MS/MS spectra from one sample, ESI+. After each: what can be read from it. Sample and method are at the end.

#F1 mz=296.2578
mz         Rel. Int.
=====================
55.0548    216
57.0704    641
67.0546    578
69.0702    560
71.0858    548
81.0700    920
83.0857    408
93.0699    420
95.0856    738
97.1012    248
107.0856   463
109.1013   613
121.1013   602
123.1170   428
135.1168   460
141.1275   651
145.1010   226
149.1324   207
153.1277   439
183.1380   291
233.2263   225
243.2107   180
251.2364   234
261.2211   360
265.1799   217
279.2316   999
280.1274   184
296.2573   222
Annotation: The ion is C18H34NO2+. Eluted at 261 s.

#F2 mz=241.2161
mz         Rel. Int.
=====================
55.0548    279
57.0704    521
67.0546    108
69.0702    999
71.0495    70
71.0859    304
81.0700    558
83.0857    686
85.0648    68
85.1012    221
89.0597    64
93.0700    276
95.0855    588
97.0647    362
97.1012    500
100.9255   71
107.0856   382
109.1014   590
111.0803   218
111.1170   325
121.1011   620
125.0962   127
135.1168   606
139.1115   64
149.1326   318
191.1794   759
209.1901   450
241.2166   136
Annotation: Likely formula C15H28O2 ([M+H]+, ion C15H29O2+). Likely class: Fatty Acyls. Eluted at 268 s.

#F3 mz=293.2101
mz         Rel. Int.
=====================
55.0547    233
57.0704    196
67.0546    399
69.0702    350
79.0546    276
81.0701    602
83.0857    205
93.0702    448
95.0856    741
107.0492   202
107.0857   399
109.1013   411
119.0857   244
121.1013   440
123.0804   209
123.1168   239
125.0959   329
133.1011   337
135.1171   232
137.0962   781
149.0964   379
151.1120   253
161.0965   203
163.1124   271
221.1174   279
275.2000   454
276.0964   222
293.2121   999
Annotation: Ion formula probably C18H29O3+. Eluted at 265 s.

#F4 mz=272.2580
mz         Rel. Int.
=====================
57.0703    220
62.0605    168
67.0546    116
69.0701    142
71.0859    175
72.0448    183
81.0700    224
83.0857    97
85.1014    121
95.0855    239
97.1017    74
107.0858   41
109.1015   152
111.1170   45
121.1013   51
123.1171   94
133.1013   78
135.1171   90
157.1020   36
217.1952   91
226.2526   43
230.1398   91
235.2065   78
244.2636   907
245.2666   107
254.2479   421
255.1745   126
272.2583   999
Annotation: The ion is C16H34NO2+. Eluted at 279 s.

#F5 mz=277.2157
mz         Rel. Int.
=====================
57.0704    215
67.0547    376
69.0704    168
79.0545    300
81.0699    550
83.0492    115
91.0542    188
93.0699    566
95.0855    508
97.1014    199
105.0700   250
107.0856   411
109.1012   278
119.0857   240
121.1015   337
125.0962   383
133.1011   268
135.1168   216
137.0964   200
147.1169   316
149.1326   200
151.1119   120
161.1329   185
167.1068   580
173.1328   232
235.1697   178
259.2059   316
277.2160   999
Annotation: The ion is C18H29O2+. Possibly formed in the source. Eluted at 277 s.

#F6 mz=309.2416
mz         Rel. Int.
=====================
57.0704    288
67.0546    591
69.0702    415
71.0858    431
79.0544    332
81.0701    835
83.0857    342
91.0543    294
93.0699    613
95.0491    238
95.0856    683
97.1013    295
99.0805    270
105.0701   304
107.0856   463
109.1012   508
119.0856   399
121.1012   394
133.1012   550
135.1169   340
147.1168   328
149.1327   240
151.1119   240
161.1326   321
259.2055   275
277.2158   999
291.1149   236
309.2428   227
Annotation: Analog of FA 18:3;O; mass difference +14.0157, +CH2. Formula C19H32O3, [M+H]+. Probably one more CH2 (methylated form or homolog); the site is not known. The link is tentative. Eluted at 273 s.

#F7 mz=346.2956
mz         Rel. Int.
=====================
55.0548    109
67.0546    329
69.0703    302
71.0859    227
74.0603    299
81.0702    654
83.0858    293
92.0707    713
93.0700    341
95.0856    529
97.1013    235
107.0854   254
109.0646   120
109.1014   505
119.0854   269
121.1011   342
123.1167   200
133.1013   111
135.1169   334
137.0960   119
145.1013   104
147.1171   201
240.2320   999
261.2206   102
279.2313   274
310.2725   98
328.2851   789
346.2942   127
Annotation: Likely formula C19H39NO4 ([M+H]+, ion C19H40NO4+). Eluted at 265 s.

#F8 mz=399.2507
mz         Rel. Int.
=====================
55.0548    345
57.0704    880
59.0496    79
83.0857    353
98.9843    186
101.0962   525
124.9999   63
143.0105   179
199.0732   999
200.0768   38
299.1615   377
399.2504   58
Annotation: [M+H]+ of C18H39O7P: Tri(butoxyethyl)phosphate, CCCCOCCOP(=O)(OCCOCCCC)OCCOCCCC. Likely class: Organic phosphoric acids and derivatives. Eluted at 271 s.
Possible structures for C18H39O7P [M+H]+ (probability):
97% Tri(butoxyethyl)phosphate, CCCCOCCOP(=O)(OCCOCCCC)OCCOCCCC
3% other

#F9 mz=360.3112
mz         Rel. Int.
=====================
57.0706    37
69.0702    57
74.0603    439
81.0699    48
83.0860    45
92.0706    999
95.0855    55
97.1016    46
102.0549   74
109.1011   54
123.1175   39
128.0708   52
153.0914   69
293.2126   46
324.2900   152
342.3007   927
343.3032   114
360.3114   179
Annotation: Likely formula C20H41NO4 ([M+H]+, ion C20H42NO4+). Eluted at 277 s.

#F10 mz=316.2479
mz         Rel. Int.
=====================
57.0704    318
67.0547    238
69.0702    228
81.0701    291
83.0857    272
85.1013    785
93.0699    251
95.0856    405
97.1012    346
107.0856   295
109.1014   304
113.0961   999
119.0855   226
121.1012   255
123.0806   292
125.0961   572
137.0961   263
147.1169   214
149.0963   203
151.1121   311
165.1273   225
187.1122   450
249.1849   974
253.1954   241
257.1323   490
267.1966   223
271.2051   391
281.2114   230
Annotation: Likely formula C17H30O4 ([M+NH4]+, ion C17H34NO4+). Eluted at 280 s.

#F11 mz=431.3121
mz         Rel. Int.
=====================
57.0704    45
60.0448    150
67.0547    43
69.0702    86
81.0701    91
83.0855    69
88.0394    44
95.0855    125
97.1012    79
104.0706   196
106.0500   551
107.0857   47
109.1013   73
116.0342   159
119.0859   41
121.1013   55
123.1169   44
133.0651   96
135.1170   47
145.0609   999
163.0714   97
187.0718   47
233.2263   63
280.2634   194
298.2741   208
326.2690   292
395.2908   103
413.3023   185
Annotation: Likely formula C22H42N2O6 ([M+H]+, ion C22H43N2O6+). Eluted at 260 s.
Possible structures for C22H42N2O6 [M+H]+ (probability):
30% N-3-hydroxy-13-methyl-hexadecanoyl glycyl-serine, CC(C)CCCCCCCCCCCC(O)CC(=O)NCC(=O)NC(CO)C(=O)O
3% CCCCCCCCCCCCCCC(O)CC(=O)NCC(=O)NC(CO)C(=O)O (in silico)
3% CCCC(C)CCCCCCCCCC(O)CC(=O)NCC(=O)NC(CO)C(=O)O
64% other

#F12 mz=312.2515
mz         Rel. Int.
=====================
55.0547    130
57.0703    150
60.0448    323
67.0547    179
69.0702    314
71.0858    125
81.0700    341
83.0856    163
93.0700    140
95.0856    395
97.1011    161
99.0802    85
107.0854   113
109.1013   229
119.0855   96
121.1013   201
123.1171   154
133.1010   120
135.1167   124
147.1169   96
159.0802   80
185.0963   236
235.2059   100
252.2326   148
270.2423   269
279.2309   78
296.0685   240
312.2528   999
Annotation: The ion is C18H34NO3+. Eluted at 267 s.

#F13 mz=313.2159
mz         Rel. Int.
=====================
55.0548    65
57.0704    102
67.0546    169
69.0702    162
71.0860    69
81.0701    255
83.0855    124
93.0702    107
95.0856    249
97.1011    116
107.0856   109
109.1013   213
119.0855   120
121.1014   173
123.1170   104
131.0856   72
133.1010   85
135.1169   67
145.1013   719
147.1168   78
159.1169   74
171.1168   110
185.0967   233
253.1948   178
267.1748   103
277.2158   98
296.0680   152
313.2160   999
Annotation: The ion is C21H29O2+. Eluted at 261 s.
Possible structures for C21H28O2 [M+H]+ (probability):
20% CC(=O)OC1CCC2C3CCc4cc(C)ccc4C3CCC12C
4% C=C(C)c1ccc2c(c1)CCC1C(C)(C(=O)OC)CCCC21C
76% other

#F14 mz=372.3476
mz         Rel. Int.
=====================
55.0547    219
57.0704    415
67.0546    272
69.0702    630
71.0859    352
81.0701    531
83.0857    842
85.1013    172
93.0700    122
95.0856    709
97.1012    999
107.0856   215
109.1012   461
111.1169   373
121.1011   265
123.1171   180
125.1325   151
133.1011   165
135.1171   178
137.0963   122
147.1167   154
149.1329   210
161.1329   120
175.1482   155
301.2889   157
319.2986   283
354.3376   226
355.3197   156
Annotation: Level 3: related to FA 22:1 amide, with +H2O2 (+34.0055 Da). Formula C22H45NO3, [M+H]+. The formula is firmer than the structure. Eluted at 274 s.

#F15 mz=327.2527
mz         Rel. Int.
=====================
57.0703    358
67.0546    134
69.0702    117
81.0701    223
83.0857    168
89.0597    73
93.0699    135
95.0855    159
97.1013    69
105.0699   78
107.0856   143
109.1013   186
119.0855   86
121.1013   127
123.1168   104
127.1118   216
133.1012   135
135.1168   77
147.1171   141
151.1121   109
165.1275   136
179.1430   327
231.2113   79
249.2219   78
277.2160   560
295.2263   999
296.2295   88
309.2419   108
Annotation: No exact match. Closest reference: FA 18:1;O methyl ester ([M+H-H2O]+ 295.2632), shifted by +31.9898 (+O2). That gives C19H35O4+. Suggests two more oxygens. The link is tentative. Eluted at 269 s.

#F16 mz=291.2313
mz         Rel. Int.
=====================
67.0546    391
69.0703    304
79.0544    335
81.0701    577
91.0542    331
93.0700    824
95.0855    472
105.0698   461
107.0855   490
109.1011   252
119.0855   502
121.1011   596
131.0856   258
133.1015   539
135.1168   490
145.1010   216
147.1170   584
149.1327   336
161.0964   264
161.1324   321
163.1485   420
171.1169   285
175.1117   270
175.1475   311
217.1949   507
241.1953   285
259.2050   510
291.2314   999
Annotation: The ion is C19H31O2+. Eluted at 266 s.

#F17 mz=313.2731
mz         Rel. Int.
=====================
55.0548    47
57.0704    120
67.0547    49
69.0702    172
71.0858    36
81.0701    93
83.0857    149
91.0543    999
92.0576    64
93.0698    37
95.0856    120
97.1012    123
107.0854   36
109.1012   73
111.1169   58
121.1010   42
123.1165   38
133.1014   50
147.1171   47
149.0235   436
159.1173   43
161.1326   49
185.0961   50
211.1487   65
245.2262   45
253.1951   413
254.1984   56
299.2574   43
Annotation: The ion is C19H37O3+. Eluted at 276 s.

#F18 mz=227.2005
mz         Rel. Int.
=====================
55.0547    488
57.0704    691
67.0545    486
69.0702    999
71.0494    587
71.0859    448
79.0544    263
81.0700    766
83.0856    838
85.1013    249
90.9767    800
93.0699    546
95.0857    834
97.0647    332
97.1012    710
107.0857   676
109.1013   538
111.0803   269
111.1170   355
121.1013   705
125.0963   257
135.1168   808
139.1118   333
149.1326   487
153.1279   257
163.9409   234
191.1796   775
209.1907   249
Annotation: The ion is C14H27O2+. Eluted at 268 s.

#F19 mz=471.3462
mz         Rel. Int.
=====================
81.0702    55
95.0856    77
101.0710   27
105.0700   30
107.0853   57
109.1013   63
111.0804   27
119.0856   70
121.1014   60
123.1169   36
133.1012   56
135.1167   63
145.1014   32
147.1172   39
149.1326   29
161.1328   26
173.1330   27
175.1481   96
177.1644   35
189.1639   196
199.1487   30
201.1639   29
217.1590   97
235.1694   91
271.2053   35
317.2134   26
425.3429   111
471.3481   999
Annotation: Formula C30H46O4, ion [M+H]+. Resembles enoxolone (CC1(C(=O)O)CCC2(C)CCC3(C)C(=CC(=O)C4C5(C)CCC(O)C(C)(C)C5CCC43C)C2C1) but not peak for peak; possibly an isomer. The spectrum does not separate it from CC1(C(=O)O)CCC2(C)CCC3(C)C(=C2C1)CC(=O)C1C2(C)CCC(O)C(C)(C)C2CCC13C. Eluted at 267 s.

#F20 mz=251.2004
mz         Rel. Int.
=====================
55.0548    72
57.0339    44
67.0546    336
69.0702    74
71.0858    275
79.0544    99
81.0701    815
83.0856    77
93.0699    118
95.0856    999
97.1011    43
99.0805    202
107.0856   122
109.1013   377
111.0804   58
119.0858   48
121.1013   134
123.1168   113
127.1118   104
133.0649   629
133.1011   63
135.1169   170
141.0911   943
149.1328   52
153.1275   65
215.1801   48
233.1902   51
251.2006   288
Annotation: The ion is C16H27O2+. Eluted at 262 s.

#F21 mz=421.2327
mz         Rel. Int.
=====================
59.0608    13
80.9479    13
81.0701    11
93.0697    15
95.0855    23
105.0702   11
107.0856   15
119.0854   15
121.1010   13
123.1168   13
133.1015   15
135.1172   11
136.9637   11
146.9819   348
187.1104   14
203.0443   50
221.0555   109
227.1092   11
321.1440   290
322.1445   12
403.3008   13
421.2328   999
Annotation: Likely formula C18H39O7P ([M+Na]+, ion C18H39NaO7P+). Eluted at 273 s.
Possible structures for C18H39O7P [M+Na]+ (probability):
17% Tri(butoxyethyl)phosphate, CCCCOCCOP(=O)(OCCOCCCC)OCCOCCCC
83% other

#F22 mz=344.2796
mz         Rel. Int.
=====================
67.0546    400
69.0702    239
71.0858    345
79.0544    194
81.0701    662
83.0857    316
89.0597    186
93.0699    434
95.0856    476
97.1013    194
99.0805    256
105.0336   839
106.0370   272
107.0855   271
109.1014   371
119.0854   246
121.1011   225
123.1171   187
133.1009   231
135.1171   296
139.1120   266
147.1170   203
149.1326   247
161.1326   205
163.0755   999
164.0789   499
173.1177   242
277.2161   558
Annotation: Likely formula C19H34O4 ([M+NH4]+, ion C19H38NO4+). Eluted at 274 s.

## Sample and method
Source given for the study: environmental samples
Instrument: Q Exactive
Preparation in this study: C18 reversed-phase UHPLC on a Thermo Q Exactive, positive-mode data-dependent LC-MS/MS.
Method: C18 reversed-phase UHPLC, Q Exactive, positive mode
Dataset: EMP 500 Metabolomics
Keywords: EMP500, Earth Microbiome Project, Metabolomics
